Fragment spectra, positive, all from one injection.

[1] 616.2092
main peaks (> 25 %): [121.0286 [C7H5O2+] 167.0341 [C8H7O4+] 274.0924 [C11H16NO7+]]
other peaks (≤ 25 %): [60.0449 [C2H6NO+] 151.0392 [C8H7O3+] 179.0341 [C9H7O4+] 197.0446 [C9H9O5+] 256.0819 [C11H14NO6+] 275.0959 292.1029 [C11H18NO8+]]
Assignment: Composition C23H38NO18+; not identified further. Elutes at 0.3 min.

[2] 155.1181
main peaks (> 25 %): [58.0657 [C3H8N+] 72.0811 [C4H10N+]]
other peaks (≤ 25 %): [57.0704 [C4H9+] 128.1071 [C7H14NO+]]
Assignment: Composition C8H15N2O+; not identified further. Elutes at 0.7 min.

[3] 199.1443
main peaks (> 25 %): [72.0812 [C4H10N+]]
other peaks (≤ 25 %): [156.1386 [C9H18NO+] 172.1334 [C9H18NO2+]]
Assignment: Composition C10H19N2O2+; not identified further. Elutes at 0.8 min.

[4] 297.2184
main peaks (> 25 %): [195.1493 [C11H19N2O+] 279.2070 [C16H27N2O2+]]
other peaks (≤ 25 %): [178.1229 [C11H16NO+] 196.1528 256.1914 [C14H26NO3+] 280.2104]
Assignment: Composition C16H29N2O3+; not identified further. Elutes at 3.7 min.

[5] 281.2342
main peaks (> 25 %): [72.0811 [C4H10N+] 237.1964 [C14H25N2O+]]
other peaks (≤ 25 %): [107.0857 [C8H11+] 133.0648 [C9H9O+] 135.0807 [C9H11O+] 138.1280 [C9H16N+] 231.8996 238.2000 257.8765 264.2076 [C15H26N3O+]]
Assignment: Best ion formula, uncertain: C15H29N4O+. Elutes at 3.9 min.

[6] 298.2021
main peaks (> 25 %): [74.0968 [C4H12N+] 165.0914 [C10H13O2+] 182.1178 [C10H16NO2+] 238.1804 [C14H24NO2+] 256.1912 [C14H26NO3+] 298.2017 [precursor]]
other peaks (≤ 25 %): [106.0653 [C7H8N+] 109.1014 [C8H13+] 136.1124 [C9H14N+] 137.0963 [C9H13O+]]
Assignment: Composition C16H28NO4+; not identified further. Elutes at 4.0 min.

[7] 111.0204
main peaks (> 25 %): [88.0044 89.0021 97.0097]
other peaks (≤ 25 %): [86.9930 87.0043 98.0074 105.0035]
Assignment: No annotation. Elutes at 4.2 min.

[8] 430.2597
main peaks (> 25 %): [119.0857 [C9H11+] 133.0650 [C9H9O+]]
other peaks (≤ 25 %): [107.0856 [C8H11+] 134.0683 135.0806 [C9H11O+] 165.0914 [C10H13O2+] 251.1281 [C14H19O4+]]
Assignment: Level 4: C25H36NO5+. Elutes at 4.8 min.

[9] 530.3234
main peaks (> 25 %): [67.0547 [C5H7+] 81.0701 [C6H9+] 95.0856 [C7H11+] 280.1551 [C15H22NO4+] 389.3051 [C25H41O3+] 390.3087]
other peaks (≤ 25 %): [79.0545 [C6H7+] 91.0544 [C7H7+] 93.0701 [C7H9+] 105.0700 [C8H9+]]
Assignment: lysophosphatidylethanolamine; LPE 22:4; C27H48NO7P; [M+H]+. Elutes at 5.2 min.

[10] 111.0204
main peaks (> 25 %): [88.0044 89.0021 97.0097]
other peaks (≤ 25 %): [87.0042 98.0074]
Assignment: No annotation. Elutes at 5.2 min.

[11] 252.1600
main peaks (> 25 %): [95.0856 [C7H11+] 122.0966 [C8H12N+] 136.0760 [C8H10NO+] 141.0914 [C8H13O2+] 150.0915 [C9H12NO+] 154.0863 [C8H12NO2+] 168.1023 [C9H14NO2+] 196.0971 [C10H14NO3+]]
other peaks (≤ 25 %): [123.0806 [C8H11O+] 214.1077]
Assignment: Composition C14H22NO3+; not identified further. Elutes at 5.5 min.

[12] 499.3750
main peaks (> 25 %): [149.0600 [C9H9O2+] 166.0863 [C9H12NO2+] 194.0815 [C10H12NO3+] 195.0654 [C10H11O4+]]
other peaks (≤ 25 %): [99.0805 [C6H11O+] 123.0807 [C8H11O+] 181.0858 [C10H13O3+] 227.0913 [C11H15O5+] 250.1069 [C13H16NO4+] 254.1395 [C13H20NO4+]]
Assignment: Composition C27H51N2O6+; not identified further. This ion alone may not settle the call. Elutes at 5.6 min.

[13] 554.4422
main peaks (> 25 %): [89.0599 102.0914 [C5H12NO+] 123.1170 [C9H15+] 283.2636 [C18H35O2+] 340.3214 [C21H42NO2+] 341.3250]
other peaks (≤ 25 %): [81.0702 [C6H9+] 84.0810 [C5H10N+] 115.0391 [C5H7O3+] 133.0862]
Assignment: Composition C32H60NO6+; not identified further. Class: Fatty Acyls. Elutes at 5.9 min.

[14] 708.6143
main peaks (> 25 %): [95.0856 [C7H11+] 184.0735 [C9H12O4+•]]
other peaks (≤ 25 %): [57.0704 [C4H9+] 67.0546 [C5H7+] 71.0859 [C5H11+] 81.0701 [C6H9+] 86.0966 109.1013 [C8H13+] 185.0769 411.3477 [C25H47O4+]]
Assignment: Level 4: C43H82NO6+. Elutes at 6.2 min.

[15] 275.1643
main peaks (> 25 %): [173.0963 [C12H13O+] 201.0911 [C13H13O2+]]
other peaks (≤ 25 %): [145.1013 [C11H13+] 174.0996 202.0945]
Assignment: C17H23O3+; most likely C17H22O3 as [M+H]+. No structure assigned. Elutes at 6.3 min.

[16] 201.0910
main peaks (> 25 %): [173.0963 [C12H13O+]]
other peaks (≤ 25 %): [128.1436 145.1014 [C11H13+] 174.0997 201.0910 [precursor]]
Assignment: Composition C13H13O2+; not identified further. Elutes at 6.3 min.
Ranked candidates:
2-(1-oxo-3,4-dihydro-2H-naphthalen-2-yl)propanoic acid, CC(C(=O)O)C1CCc2ccccc2C1=O as [M+H-H2O]+, p=0.07
6,7,8,9-tetrahydrodibenzofuran-2-carbaldehyde, O=Cc1ccc2oc3c(c2c1)CCCC3 as [M+H]+, p=0.05
not listed, p=0.88

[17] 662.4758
main peaks (> 25 %): [57.0705 [C4H9+] 67.0547 [C5H7+] 69.0703 [C5H9+] 71.0859 [C5H11+] 81.0702 [C6H9+] 83.0858 [C6H11+] 85.1014 [C6H13+] 95.0857 [C7H11+] 109.1014 [C8H13+] 521.4574 [C33H61O4+]]
Assignment: Composition C35H69NO8P+; not identified further. Class: Glycerophospholipids. Elutes at 6.6 min.

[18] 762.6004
main peaks (> 25 %): [184.0735 [C5H15NO4P+]]
other peaks (≤ 25 %): [57.0704 [C4H9+] 67.0547 [C5H7+] 71.0859 [C5H11+] 81.0701 [C6H9+] 86.0966 [C5H12N+] 95.0856 [C7H11+] 109.1013 [C8H13+] 125.0000 [C2H6O4P+] 185.0769]
Assignment: Level 3: PC 34:0 | C42H84NO8P | [M+H]+. Elutes at 6.8 min.

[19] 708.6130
main peaks (> 25 %): [57.0704 [C4H9+] 81.0701 [C6H9+] 95.0856 [C7H11+] 184.0735 [C9H12O4+•] 411.3472 [C25H47O4+]]
other peaks (≤ 25 %): [67.0546 [C5H7+] 71.0859 [C5H11+] 85.1014 [C6H13+] 109.1013 [C8H13+] 185.0769]
Assignment: Level 4: C43H82NO6+. Elutes at 6.8 min.

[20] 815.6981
main peaks (> 25 %): [184.0736 [C5H15NO4P+]]
other peaks (≤ 25 %): [57.0704 [C4H9+] 67.0547 [C5H7+] 71.0859 [C5H11+] 81.0702 [C6H9+] 86.0966 [C5H12N+] 93.0701 [C7H9+] 95.0857 [C7H11+] 109.1014 [C8H13+] 185.0770]
Assignment: [M+H]+ of SM 42:1;O2, C47H95N2O6P (rule-based lipid annotation). Elutes at 6.8 min.

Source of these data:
Organism: Mus musculus
Acquired on: Q Exactive
This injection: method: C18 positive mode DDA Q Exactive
Study: Maternal Infant Mouse Antibiotics
